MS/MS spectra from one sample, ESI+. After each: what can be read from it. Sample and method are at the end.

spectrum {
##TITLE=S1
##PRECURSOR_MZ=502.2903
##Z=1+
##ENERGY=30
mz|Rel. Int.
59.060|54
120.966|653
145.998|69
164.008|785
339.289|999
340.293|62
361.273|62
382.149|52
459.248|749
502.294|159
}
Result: C23H46NNaO7P+; most likely C23H46NO7P as [M+Na]+. No structure assigned. Likely class: Glycerophospholipids. tR 194 s.
Peak formulas, by exact mass: 145.998 C2H6NNaO3P+ | 164.008 C2H8NNaO4P+ | 339.289 C21H39O3+ (loss of C2H7NNaO4P) | 459.248 C21H41NaO7P+ (loss of C2H5N) | 502.294 C23H46NNaO7P+ (precursor)

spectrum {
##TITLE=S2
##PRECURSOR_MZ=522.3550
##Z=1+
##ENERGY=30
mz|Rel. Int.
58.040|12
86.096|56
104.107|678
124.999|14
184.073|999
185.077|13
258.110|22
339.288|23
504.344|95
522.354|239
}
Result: Level 3: LPC 18:1 | C26H52NO7P | [M+H]+. tR 196 s.
Peak formulas, by exact mass: 86.096 C5H12N+ | 104.107 C5H14NO+ | 184.073 C5H15NO4P+ | 504.344 C26H51NO6P+ (loss of H2O) | 522.354 C26H53NO7P+ (precursor)

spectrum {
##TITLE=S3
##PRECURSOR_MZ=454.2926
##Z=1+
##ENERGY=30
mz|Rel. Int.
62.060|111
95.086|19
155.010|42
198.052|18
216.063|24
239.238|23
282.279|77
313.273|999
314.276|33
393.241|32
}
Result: LPE 16:0, C21H44NO7P, [M+H]+; lysophosphatidylethanolamine by its class-specific fragments. tR 196 s.
Peak formulas, by exact mass: 62.060 C2H8NO+ | 155.010 C3H8O5P+ | 282.279 C18H36NO+ (loss of C3H9O6P) | 313.273 C19H37O3+ (loss of C2H8NO4P)

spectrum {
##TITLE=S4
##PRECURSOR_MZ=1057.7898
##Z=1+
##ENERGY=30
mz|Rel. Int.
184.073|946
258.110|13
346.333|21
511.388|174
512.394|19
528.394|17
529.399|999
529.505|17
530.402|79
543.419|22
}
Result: No confident match or formula. tR 196 s.

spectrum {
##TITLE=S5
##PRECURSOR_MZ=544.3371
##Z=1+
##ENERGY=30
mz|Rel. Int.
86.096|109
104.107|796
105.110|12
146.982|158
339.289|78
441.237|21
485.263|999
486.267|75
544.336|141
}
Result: Lipid LPC 18:1 (C26H52NO7P, [M+Na]+), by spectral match. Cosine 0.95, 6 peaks. tR 197 s.
Peak formulas, by exact mass: 86.096 C5H12N+ | 104.107 C5H14NO+ | 146.982 C2H5NaO4P+ | 339.289 C21H39O3+ | 441.237 C21H39NaO6P+ (loss of C5H13NO) | 485.263 C23H43NaO7P+ (loss of C3H9N) | 544.336 C26H52NNaO7P+ (precursor)

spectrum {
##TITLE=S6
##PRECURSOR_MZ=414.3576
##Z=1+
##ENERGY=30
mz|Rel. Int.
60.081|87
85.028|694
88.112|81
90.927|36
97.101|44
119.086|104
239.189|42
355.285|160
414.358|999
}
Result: Lipid: CAR 17:0 (C24H47NO4, [M+H]+). The spectrum gives chain length, not branching or attachment site. tR 197 s.
Peak formulas, by exact mass: 60.081 C3H10N+ | 85.028 C4H5O2+ | 88.112 C5H14N+ | 97.101 C7H13+ | 119.086 C9H11+ | 414.358 C24H48NO4+ (precursor)

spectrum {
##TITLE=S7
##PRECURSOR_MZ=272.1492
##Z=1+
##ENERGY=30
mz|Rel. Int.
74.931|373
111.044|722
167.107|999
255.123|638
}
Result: Composition C13H22NO5+; not identified further. tR 198 s.
Peak formulas, by exact mass: 111.044 C6H7O2+ (loss of C7H15NO3) | 167.107 C10H15O2+ (loss of C3H7NO3) | 255.123 C13H19O5+ (loss of NH3)

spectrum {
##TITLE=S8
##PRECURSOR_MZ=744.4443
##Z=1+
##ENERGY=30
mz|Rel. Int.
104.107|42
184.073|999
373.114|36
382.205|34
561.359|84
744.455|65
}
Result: No annotation. tR 198 s.

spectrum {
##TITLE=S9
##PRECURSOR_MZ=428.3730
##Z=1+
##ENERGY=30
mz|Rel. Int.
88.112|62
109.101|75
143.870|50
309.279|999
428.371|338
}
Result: Composition C25H50NO4+; not identified further. tR 199 s.
Peak formulas, by exact mass: 88.112 C5H14N+ | 109.101 C8H13+ | 309.279 C20H37O2+ (loss of C5H13NO2) | 428.371 C25H50NO4+ (precursor)

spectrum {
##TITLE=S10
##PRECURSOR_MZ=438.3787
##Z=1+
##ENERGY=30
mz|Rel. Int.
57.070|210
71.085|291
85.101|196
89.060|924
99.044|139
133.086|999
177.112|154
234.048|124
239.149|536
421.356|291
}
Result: C23H52NO6+; most likely C23H48O6 as [M+NH4]+. No structure assigned. tR 201 s.
Peak formulas, by exact mass: 57.070 C4H9+ | 71.085 C5H11+ | 85.101 C6H13+ | 99.044 C5H7O2+ | 239.149 C10H23O6+ (loss of C13H29N)
Chance of each structure for C23H48O6 [M+NH4]+: 2-[2-[2-[2-(2-tridecoxyethoxy)ethoxy]ethoxy]ethoxy]ethanol, CCCCCCCCCCCCCOCCOCCOCCOCCOCCO: 30% | something else: 70%

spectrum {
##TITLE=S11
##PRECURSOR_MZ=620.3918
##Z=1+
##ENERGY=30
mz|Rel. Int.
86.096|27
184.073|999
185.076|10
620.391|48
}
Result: Composition C31H59NO9P+; not identified further. Likely class: Glycerophospholipids. tR 203 s.
Peak formulas, by exact mass: 184.073 C5H15NO4P+ | 620.391 C31H59NO9P+ (precursor)

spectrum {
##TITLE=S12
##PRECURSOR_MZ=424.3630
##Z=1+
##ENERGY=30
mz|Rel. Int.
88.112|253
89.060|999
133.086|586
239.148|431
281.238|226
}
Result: Composition C22H50NO6+; not identified further. tR 204 s.
Peak formulas, by exact mass: 239.148 C10H23O6+ (loss of C12H27N)

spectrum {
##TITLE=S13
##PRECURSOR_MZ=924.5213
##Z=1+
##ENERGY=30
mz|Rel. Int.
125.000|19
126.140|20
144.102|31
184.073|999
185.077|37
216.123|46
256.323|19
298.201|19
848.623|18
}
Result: No annotation. tR 205 s.

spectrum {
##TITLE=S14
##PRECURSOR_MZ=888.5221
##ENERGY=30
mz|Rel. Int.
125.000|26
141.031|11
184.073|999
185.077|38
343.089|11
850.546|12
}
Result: Unknown. tR 205 s.

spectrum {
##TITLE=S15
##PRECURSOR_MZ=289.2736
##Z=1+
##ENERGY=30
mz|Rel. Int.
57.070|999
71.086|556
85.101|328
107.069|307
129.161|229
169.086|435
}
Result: C17H37O3+; most likely C17H36O3 as [M+H]+. No structure assigned. tR 206 s.
Peak formulas, by exact mass: 57.070 C4H9+ | 71.086 C5H11+ | 85.101 C6H13+ | 107.069 C4H11O3+ (loss of C13H26)
Chance of each structure for C17H36O3 [M+H]+: 2-(2-tridecoxyethoxy)ethanol, CCCCCCCCCCCCCOCCOCCO: 27% | something else: 73%

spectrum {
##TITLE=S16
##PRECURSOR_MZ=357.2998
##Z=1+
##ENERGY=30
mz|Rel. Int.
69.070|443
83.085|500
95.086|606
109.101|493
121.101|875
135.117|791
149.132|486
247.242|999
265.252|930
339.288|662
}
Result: [M+H]+ of MG 18:1, C21H40O4; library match, given at the level the spectrum supports. tR 208 s.
Peak formulas, by exact mass: 69.070 C5H9+ | 83.085 C6H11+ | 95.086 C7H11+ | 109.101 C8H13+ | 121.101 C9H13+ | 135.117 C10H15+ | 149.132 C11H17+ | 247.242 C18H31+ (loss of C3H10O4) | 265.252 C18H33O+ (loss of C3H8O3) | 339.288 C21H39O3+ (loss of H2O)

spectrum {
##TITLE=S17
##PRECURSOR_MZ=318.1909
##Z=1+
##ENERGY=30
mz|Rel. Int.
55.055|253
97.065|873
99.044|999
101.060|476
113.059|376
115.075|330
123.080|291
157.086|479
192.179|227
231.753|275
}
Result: Best ion formula, uncertain: C15H28NO6+. tR 208 s.
Peak formulas, by exact mass: 55.055 C4H7+ | 97.065 C6H9O+ | 99.044 C5H7O2+ | 101.060 C5H9O2+ | 113.059 C6H9O2+ | 115.075 C6H11O2+ | 123.080 C8H11O+ (loss of C7H17NO5) | 157.086 C8H13O3+ (loss of C7H15NO3)

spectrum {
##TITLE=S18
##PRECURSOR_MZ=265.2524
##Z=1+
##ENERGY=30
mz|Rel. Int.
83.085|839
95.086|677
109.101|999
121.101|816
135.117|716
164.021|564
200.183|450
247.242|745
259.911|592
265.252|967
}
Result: Composition C18H33O+; not identified further. tR 209 s.
Peak formulas, by exact mass: 83.085 C6H11+ (loss of C12H22O) | 95.086 C7H11+ (loss of C11H22O) | 109.101 C8H13+ (loss of C10H20O) | 121.101 C9H13+ (loss of C9H20O) | 135.117 C10H15+ (loss of C8H18O) | 247.242 C18H31+ (loss of H2O) | 265.252 C18H33O+ (precursor)

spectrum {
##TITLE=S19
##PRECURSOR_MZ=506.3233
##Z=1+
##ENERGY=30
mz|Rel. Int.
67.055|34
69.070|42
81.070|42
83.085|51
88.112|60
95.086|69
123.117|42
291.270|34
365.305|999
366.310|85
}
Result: lysophosphatidylethanolamine; LPE 20:2; C25H48NO7P; [M+H]+. Double-bond position and branching are not determined. tR 210 s.
Peak formulas, by exact mass: 69.070 C5H9+ | 81.070 C6H9+ | 83.085 C6H11+ | 88.112 C5H14N+ | 95.086 C7H11+ | 123.117 C9H15+ | 365.305 C23H41O3+ (loss of C2H8NO4P)

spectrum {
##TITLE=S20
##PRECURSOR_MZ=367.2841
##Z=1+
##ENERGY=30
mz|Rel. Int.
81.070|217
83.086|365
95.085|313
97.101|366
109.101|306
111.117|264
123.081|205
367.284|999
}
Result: Composition C22H39O4+; not identified further. tR 210 s.
Peak formulas, by exact mass: 81.070 C6H9+ | 83.086 C6H11+ | 95.085 C7H11+ | 97.101 C7H13+ | 109.101 C8H13+ | 111.117 C8H15+ | 123.081 C8H11O+ | 367.284 C22H39O4+ (precursor)

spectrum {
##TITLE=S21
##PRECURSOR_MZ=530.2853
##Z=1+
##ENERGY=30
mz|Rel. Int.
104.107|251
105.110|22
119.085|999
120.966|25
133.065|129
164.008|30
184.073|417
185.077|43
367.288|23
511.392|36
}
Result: Lipid PE 19:1 (C24H46NO8P, [M+Na]+); chains and positions are not fixed. Another ion of the same compound would help confirm this. tR 211 s.
Peak formulas, by exact mass: 104.107 C5H14NO+ | 119.085 C9H11+ | 133.065 C9H9O+

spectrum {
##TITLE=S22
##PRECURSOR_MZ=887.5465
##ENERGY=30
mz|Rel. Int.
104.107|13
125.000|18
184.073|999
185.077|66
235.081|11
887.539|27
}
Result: Unknown. tR 211 s.

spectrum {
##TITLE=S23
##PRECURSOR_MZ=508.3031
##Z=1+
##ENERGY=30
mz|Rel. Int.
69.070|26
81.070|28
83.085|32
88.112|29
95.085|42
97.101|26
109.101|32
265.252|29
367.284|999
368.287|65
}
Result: Composition C24H47NO8P+; not identified further. tR 211 s.
Peak formulas, by exact mass: 95.085 C7H11+ | 367.284 C22H39O4+ (loss of C2H8NO4P)

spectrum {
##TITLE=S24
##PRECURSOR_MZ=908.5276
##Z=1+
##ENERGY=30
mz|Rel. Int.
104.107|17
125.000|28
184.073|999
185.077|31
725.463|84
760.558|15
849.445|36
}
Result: Not annotated. tR 212 s.

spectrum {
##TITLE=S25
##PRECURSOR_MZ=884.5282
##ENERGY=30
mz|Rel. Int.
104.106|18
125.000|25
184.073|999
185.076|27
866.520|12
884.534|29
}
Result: Not annotated. tR 213 s.

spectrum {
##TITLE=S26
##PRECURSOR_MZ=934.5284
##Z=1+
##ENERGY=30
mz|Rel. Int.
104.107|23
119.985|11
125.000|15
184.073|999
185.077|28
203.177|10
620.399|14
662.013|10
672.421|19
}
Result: No annotation. tR 213 s.

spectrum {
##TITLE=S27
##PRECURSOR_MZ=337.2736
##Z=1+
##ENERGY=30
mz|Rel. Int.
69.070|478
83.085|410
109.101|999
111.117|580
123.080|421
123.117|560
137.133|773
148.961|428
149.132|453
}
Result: Composition C21H37O3+; not identified further. Possibly formed in the source. tR 213 s.
Peak formulas, by exact mass: 69.070 C5H9+ | 83.085 C6H11+ | 109.101 C8H13+ | 111.117 C8H15+ | 123.080 C8H11O+ | 123.117 C9H15+ | 137.133 C10H17+ | 149.132 C11H17+ (loss of C10H20O3)

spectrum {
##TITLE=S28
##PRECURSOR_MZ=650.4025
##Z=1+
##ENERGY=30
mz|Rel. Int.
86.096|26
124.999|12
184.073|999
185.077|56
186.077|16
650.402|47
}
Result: Composition C32H61NO10P+; not identified further. tR 216 s.
Peak formulas, by exact mass: 184.073 C5H15NO4P+ | 650.402 C32H61NO10P+ (precursor)

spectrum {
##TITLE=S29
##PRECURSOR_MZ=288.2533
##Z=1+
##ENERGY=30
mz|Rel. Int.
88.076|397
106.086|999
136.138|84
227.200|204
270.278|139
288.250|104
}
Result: Lauryl diethanolamide, CCCCCCCCCCCC(=O)N(CCO)CCO or a close isomer (C16H33NO3, [M+H]+). tR 216 s.
Peak formulas, by exact mass: 88.076 C4H10NO+ | 106.086 C4H12NO2+ (loss of C12H22O) | 227.200 C14H27O2+ (loss of C2H7NO) | 288.250 C16H34NO3+ (precursor)
Chance of each structure for C16H33NO3 [M+H]+: Lauryl diethanolamide, CCCCCCCCCCCC(=O)N(CCO)CCO: 16% | something else: 84%

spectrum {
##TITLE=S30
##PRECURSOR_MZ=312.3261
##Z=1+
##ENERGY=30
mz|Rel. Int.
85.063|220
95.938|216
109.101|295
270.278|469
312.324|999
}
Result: Composition C20H42NO+; not identified further. tR 218 s.
Peak formulas, by exact mass: 109.101 C8H13+ | 270.278 C17H36NO+ (loss of C3H6) | 312.324 C20H42NO+ (precursor)

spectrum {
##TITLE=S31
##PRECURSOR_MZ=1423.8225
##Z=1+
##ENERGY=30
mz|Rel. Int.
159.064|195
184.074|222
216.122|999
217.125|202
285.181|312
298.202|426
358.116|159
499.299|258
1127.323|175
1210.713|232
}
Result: No confident match or formula. tR 218 s.

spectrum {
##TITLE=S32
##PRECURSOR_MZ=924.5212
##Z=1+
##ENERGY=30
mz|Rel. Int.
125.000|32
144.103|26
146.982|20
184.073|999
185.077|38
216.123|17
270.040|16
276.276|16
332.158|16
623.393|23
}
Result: No annotation. tR 218 s.

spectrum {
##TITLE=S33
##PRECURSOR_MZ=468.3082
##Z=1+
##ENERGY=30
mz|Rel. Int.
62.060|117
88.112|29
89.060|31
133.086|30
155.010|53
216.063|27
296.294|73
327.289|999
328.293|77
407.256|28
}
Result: [M+H]+ of LPE 17:0, C22H46NO7P (rule-based lipid annotation). tR 220 s.
Peak formulas, by exact mass: 62.060 C2H8NO+ | 155.010 C3H8O5P+ | 296.294 C19H38NO+ (loss of C3H9O6P) | 327.289 C20H39O3+ (loss of C2H8NO4P)

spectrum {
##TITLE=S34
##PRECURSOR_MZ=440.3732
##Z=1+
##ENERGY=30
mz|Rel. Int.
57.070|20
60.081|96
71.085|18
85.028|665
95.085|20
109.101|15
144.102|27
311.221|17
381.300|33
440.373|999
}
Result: Fragments are those of a acylcarnitine. Mass fits CAR 19:1, C26H49NO4, as [M+H]+. tR 220 s.
Peak formulas, by exact mass: 60.081 C3H10N+ | 85.028 C4H5O2+ | 144.102 C7H14NO2+ | 381.300 C23H41O4+ (loss of C3H9N) | 440.373 C26H50NO4+ (precursor)

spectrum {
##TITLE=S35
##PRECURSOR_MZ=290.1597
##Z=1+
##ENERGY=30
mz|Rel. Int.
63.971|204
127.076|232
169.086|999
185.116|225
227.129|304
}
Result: C13H24NO6+; most likely C13H20O6 as [M+NH4]+. No structure assigned. tR 221 s.
Peak formulas, by exact mass: 127.076 C7H11O2+ (loss of C6H13NO4) | 169.086 C9H13O3+ (loss of C4H11NO3) | 185.116 C10H17O3+ (loss of C3H7NO3)

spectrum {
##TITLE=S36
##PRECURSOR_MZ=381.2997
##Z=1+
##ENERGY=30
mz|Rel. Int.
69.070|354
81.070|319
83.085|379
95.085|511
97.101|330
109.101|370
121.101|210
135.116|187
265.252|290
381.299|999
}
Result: Composition C23H41O4+; not identified further. tR 222 s.
Peak formulas, by exact mass: 69.070 C5H9+ | 81.070 C6H9+ | 83.085 C6H11+ | 95.085 C7H11+ | 97.101 C7H13+ | 109.101 C8H13+ | 121.101 C9H13+ | 135.116 C10H15+ | 265.252 C18H33O+ (loss of C5H8O3) | 381.299 C23H41O4+ (precursor)

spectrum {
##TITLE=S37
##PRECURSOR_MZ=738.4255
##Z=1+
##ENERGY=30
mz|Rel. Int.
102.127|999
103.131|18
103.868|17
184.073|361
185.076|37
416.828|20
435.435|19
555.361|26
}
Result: No confident match or formula. tR 222 s.

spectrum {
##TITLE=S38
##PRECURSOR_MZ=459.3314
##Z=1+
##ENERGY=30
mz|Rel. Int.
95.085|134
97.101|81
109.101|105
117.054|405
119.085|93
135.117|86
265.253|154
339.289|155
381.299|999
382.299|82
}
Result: C25H47O7+; most likely C25H46O7 as [M+H]+. No structure assigned. tR 222 s.
Peak formulas, by exact mass: 95.085 C7H11+ | 97.101 C7H13+ | 109.101 C8H13+ | 117.054 C5H9O3+ | 119.085 C9H11+ | 135.117 C10H15+ | 265.253 C18H33O+ (loss of C7H14O6) | 339.289 C21H39O3+ (loss of C4H8O4) | 381.299 C23H41O4+ (loss of C2H6O3)
Chance of each structure for C25H46O7 [M+H]+: CCCCCCCCCCCCCCCC(CC(=O)OC(CO)COC(C)=O)OC(C)=O: 9% | something else: 91%

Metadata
Organism or sample type: Caenorhabditis elegans
Mass spectrometer: Thermo Orbitrap ID-X Tribrid
Sample metadata: time: day 1 adult; material: whole worms (day 1 adults); method: positive mode lipidomics, C18; medium: NGM plates with OP50, 51 mM NaCl; genotype: wild type; sample source: C.Elegans tissue
Study: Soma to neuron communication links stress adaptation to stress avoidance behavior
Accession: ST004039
